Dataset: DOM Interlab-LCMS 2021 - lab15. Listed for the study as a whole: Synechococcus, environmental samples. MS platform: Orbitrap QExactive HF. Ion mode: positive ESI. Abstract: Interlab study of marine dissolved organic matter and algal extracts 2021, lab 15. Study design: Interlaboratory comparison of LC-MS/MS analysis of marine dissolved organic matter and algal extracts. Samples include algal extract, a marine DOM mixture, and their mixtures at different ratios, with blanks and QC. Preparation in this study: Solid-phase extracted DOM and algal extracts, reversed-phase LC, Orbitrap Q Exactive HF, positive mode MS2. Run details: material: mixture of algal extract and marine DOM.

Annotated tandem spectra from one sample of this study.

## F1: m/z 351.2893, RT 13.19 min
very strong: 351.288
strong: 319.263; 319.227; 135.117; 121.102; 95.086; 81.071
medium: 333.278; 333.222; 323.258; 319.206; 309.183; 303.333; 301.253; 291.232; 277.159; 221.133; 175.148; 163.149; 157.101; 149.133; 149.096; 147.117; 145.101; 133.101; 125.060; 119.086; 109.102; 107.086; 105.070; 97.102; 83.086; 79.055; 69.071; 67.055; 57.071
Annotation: Composition C22H39O3+; not identified further. Confidence 0.91.
Peak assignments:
m/z 57.071 C4H9+
m/z 67.055 C5H7+
m/z 69.071 C5H9+
m/z 79.055 C6H7+
m/z 81.071 C6H9+
m/z 83.086 C6H11+
m/z 95.086 C7H11+
m/z 97.102 C7H13+
m/z 105.070 C8H9+
m/z 107.086 C8H11+
m/z 109.102 C8H13+
m/z 119.086 C9H11+
m/z 121.102 C9H13+
m/z 125.060 C7H9O2+
m/z 133.101 C10H13+
m/z 135.117 C10H15+
m/z 145.101 C11H13+
m/z 147.117 C11H15+
m/z 149.096 C10H13O+
m/z 149.133 C11H17+
m/z 157.101 C12H13+
m/z 163.149 C12H19+
m/z 175.148 C13H19+
m/z 291.232 C19H31O2+ loss of C3H8O
m/z 301.253 C21H33O+ loss of CH6O2
m/z 319.263 C21H35O2+ loss of CH4O
m/z 323.258 C20H35O3+ loss of C2H4
m/z 351.288 precursor

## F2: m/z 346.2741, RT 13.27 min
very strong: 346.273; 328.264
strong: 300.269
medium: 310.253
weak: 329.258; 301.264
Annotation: Composition C22H36NO2+; not identified further. Confidence 1.00.
Peak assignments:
m/z 300.269 C21H34N+ loss of CH2O2
m/z 310.253 C22H32N+ loss of 2 H2O
m/z 328.264 C22H34NO+ loss of H2O
m/z 346.273 precursor

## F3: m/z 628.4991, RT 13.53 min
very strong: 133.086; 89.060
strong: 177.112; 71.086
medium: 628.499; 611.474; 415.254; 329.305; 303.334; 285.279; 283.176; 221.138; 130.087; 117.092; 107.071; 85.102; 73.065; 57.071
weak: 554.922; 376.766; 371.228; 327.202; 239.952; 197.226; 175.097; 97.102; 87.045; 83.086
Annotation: Composition C32H70NO10+; not identified further. Class: Organooxygen compounds. Confidence 0.99.
Peak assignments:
m/z 57.071 C4H9+
m/z 71.086 C5H11+
m/z 73.065 C4H9O+
m/z 85.102 C6H13+
m/z 89.060 C4H9O2+
m/z 97.102 C7H13+
m/z 107.071 C4H11O3+
m/z 117.092 C6H13O2+
m/z 133.086 C6H13O3+
m/z 175.097 C8H15O4+
m/z 177.112 C8H17O4+
m/z 221.138 C10H21O5+
m/z 283.176 C12H27O7+
m/z 285.279 C18H37O2+
m/z 329.305 C20H41O3+
m/z 371.228 C16H35O9+
m/z 415.254 C18H39O10+
m/z 611.474 C32H67O10+ loss of NH3
m/z 628.499 precursor

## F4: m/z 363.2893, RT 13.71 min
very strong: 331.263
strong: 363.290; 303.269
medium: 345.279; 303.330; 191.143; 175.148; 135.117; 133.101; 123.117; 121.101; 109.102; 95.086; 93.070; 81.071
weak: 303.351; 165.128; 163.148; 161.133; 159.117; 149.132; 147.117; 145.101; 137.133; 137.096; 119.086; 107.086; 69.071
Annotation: Composition C23H39O3+; not identified further. Confidence 1.00.
Peak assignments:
m/z 69.071 C5H9+
m/z 81.071 C6H9+
m/z 93.070 C7H9+
m/z 95.086 C7H11+
m/z 107.086 C8H11+
m/z 109.102 C8H13+
m/z 119.086 C9H11+
m/z 121.101 C9H13+
m/z 123.117 C9H15+
m/z 133.101 C10H13+
m/z 135.117 C10H15+
m/z 137.133 C10H17+
m/z 147.117 C11H15+
m/z 149.132 C11H17+
m/z 165.128 C11H17O+
m/z 175.148 C13H19+
m/z 191.143 C13H19O+
m/z 303.269 C21H35O+ loss of C2H4O2
m/z 331.263 C22H35O2+ loss of CH4O
m/z 345.279 C23H37O2+ loss of H2O
m/z 363.290 precursor

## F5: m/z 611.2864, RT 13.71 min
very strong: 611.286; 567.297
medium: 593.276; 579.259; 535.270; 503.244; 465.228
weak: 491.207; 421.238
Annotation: Likely formula C35H38N4O6 ([M+H]+, ion C35H39N4O6+). Class: Tetrapyrroles and derivatives. Confidence 0.97.
Peak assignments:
m/z 421.238 C27H33O4+
m/z 465.228 C28H33O6+
m/z 535.270 C33H35N4O3+ loss of C2H4O3
m/z 567.297 C34H39N4O4+ loss of CO2
m/z 593.276 C35H37N4O5+ loss of H2O
m/z 611.286 precursor
Candidates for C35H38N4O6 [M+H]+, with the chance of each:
CCC1c2cc3[nH]c4c(c3C)C(=O)C(C(=O)O)c4c3nc(cc4[nH]c(cc(n2)C1C)c(C(C)=O)c4C)C(C)C3CCC(=O)OC (19%)
CCC1c2cc3[nH]c4c(c3C)C(=O)C(C(=O)OC)c4c3nc(cc4[nH]c(cc(n2)C1C)c(C(C)=O)c4C)C(C)C3CCC(=O)O (4%)
none of these (77%)

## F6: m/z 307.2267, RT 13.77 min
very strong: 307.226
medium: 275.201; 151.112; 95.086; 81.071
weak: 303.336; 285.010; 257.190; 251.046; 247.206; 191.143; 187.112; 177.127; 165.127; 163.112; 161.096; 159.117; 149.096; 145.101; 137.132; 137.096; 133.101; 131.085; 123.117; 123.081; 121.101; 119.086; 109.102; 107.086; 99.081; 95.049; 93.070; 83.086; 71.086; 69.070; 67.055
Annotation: Composition C19H31O3+; not identified further. Confidence 1.00.
Peak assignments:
m/z 67.055 C5H7+
m/z 69.070 C5H9+
m/z 71.086 C5H11+
m/z 81.071 C6H9+
m/z 83.086 C6H11+
m/z 93.070 C7H9+
m/z 95.049 C6H7O+
m/z 95.086 C7H11+
m/z 99.081 C6H11O+
m/z 107.086 C8H11+
m/z 109.102 C8H13+
m/z 119.086 C9H11+
m/z 121.101 C9H13+
m/z 123.081 C8H11O+
m/z 123.117 C9H15+
m/z 131.085 C10H11+
m/z 133.101 C10H13+
m/z 137.096 C9H13O+
m/z 137.132 C10H17+
m/z 145.101 C11H13+
m/z 149.096 C10H13O+
m/z 151.112 C10H15O+
m/z 159.117 C12H15+
m/z 161.096 C11H13O+
m/z 163.112 C11H15O+
m/z 165.127 C11H17O+
m/z 177.127 C12H17O+
m/z 191.143 C13H19O+
m/z 247.206 C17H27O+ loss of C2H4O2
m/z 257.190 C18H25O+ loss of CH6O2
m/z 275.201 C18H27O2+ loss of CH4O
m/z 307.226 precursor

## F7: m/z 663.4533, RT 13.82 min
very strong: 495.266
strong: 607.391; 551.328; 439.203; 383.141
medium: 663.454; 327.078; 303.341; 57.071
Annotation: C42H63O4P, seen as [M+H]+. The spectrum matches Tris(2,4-di-tert-butylphenyl)phosphate, c1cc(OP(=O)(Oc2ccc(C(C)(C)C)cc2C(C)(C)C)Oc2ccc(C(C)(C)C)cc2C(C)(C)C)c(C(C)(C)C)cc1C(C)(C)C (MSI level 2).
Peak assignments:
m/z 383.141 C22H24O4P+
m/z 439.203 C26H32O4P+
m/z 495.266 C30H40O4P+
m/z 551.328 C34H48O4P+
m/z 607.391 C38H56O4P+ loss of C4H8
m/z 663.454 precursor

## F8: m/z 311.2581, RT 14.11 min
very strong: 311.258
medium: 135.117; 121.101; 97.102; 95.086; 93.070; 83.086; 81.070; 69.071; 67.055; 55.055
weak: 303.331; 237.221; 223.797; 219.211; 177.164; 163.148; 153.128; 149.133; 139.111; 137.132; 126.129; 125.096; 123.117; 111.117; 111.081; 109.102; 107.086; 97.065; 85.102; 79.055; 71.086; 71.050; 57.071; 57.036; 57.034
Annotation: Composition C19H35O3+; not identified further. Class: Glycerolipids. Confidence 1.00.
Peak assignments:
m/z 55.055 C4H7+
m/z 57.034 C3H5O+
m/z 57.071 C4H9+
m/z 67.055 C5H7+
m/z 69.071 C5H9+
m/z 71.050 C4H7O+
m/z 71.086 C5H11+
m/z 79.055 C6H7+
m/z 81.070 C6H9+
m/z 83.086 C6H11+
m/z 85.102 C6H13+
m/z 93.070 C7H9+
m/z 95.086 C7H11+
m/z 97.065 C6H9O+
m/z 97.102 C7H13+
m/z 107.086 C8H11+
m/z 109.102 C8H13+
m/z 111.081 C7H11O+
m/z 111.117 C8H15+
m/z 121.101 C9H13+
m/z 123.117 C9H15+
m/z 125.096 C8H13O+
m/z 135.117 C10H15+
m/z 137.132 C10H17+
m/z 139.111 C9H15O+
m/z 149.133 C11H17+
m/z 153.128 C10H17O+
m/z 163.148 C12H19+
m/z 177.164 C13H21+
m/z 219.211 C16H27+ loss of C3H8O3
m/z 237.221 C16H29O+ loss of C3H6O2
m/z 311.258 precursor

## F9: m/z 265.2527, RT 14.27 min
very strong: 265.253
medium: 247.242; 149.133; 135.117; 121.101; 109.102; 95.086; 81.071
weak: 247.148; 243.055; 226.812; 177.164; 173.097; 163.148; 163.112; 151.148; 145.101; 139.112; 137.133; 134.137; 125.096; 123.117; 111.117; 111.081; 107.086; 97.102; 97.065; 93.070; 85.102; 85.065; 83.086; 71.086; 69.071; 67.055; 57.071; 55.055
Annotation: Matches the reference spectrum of FA 18:1: C18H34O2, ion [M+H-H2O]+.
Peak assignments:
m/z 55.055 C4H7+
m/z 57.071 C4H9+
m/z 67.055 C5H7+
m/z 69.071 C5H9+
m/z 71.086 C5H11+
m/z 81.071 C6H9+
m/z 83.086 C6H11+
m/z 85.065 C5H9O+
m/z 85.102 C6H13+
m/z 93.070 C7H9+
m/z 95.086 C7H11+
m/z 97.065 C6H9O+
m/z 97.102 C7H13+
m/z 107.086 C8H11+
m/z 109.102 C8H13+
m/z 111.081 C7H11O+
m/z 111.117 C8H15+
m/z 121.101 C9H13+
m/z 123.117 C9H15+
m/z 125.096 C8H13O+
m/z 135.117 C10H15+
m/z 137.133 C10H17+
m/z 139.112 C9H15O+
m/z 149.133 C11H17+
m/z 151.148 C11H19+
m/z 163.148 C12H19+
m/z 177.164 C13H21+ loss of C5H12O
m/z 247.242 C18H31+ loss of H2O
m/z 265.253 precursor

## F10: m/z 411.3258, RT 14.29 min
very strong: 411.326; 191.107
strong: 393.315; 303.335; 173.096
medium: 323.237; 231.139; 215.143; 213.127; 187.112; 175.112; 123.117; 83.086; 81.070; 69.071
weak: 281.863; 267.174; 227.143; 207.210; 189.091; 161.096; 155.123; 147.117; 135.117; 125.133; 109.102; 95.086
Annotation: Composition C28H43O2+; not identified further. Confidence 1.00.
Peak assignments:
m/z 69.071 C5H9+
m/z 81.070 C6H9+
m/z 83.086 C6H11+
m/z 95.086 C7H11+
m/z 109.102 C8H13+
m/z 123.117 C9H15+
m/z 173.096 C12H13O+
m/z 175.112 C12H15O+
m/z 187.112 C13H15O+
m/z 189.091 C12H13O2+
m/z 191.107 C12H15O2+
m/z 213.127 C15H17O+
m/z 215.143 C15H19O+
m/z 227.143 C16H19O+
m/z 231.139 C15H19O2+
m/z 267.174 C19H23O+
m/z 323.237 C23H31O+ loss of C5H12O
m/z 393.315 C28H41O+ loss of H2O
m/z 411.326 precursor

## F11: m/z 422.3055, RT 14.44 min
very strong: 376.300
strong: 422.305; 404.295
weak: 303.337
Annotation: Composition C28H40NO2+; not identified further. Confidence 0.98.
Peak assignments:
m/z 376.300 C27H38N+ loss of CH2O2
m/z 404.295 C28H38NO+ loss of H2O
m/z 422.305 precursor

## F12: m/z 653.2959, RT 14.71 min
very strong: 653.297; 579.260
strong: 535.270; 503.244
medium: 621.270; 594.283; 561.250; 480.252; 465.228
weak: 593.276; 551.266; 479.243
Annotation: Likely formula C37H40N4O7 ([M+H]+, ion C37H41N4O7+). Confidence 0.96.
Peak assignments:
m/z 479.243 C29H35O6+
m/z 503.244 C31H35O6+
m/z 561.250 C34H33N4O4+ loss of C3H8O3
m/z 579.260 C34H35N4O5+ loss of C3H6O2
m/z 593.276 C35H37N4O5+ loss of C2H4O2
m/z 621.270 C36H37N4O6+ loss of CH4O
m/z 653.297 precursor
Candidates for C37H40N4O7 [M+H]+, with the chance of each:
C=Cc1c(C)c2cc3nc(c4c5nc(cc6[nH]c(cc1[nH]2)c(C)c6CC)C(C)=C5C(=O)OC4(OC)C(=O)OC)C(CCC(=O)OC)C3C (30%)
C=Cc1c2[nH]c(c1C)C=C1N=C(C(=C(O)C(=O)OC)C3=NC(=CC4=NC(=C2)C(C)=C4CC)C(C)=C3C(=O)OC)C(CCC(=O)OC)C1C (24%)
CCC1=C(C=O)c2cc3[nH]c(cc4nc(c5c6[nH]c(cc1n2)c(C)c6C(=O)C5(OC)C(=O)OC)C(CCC(=O)OC)C4C)c(C)c3CC (in silico) (3%)
none of these (43%)
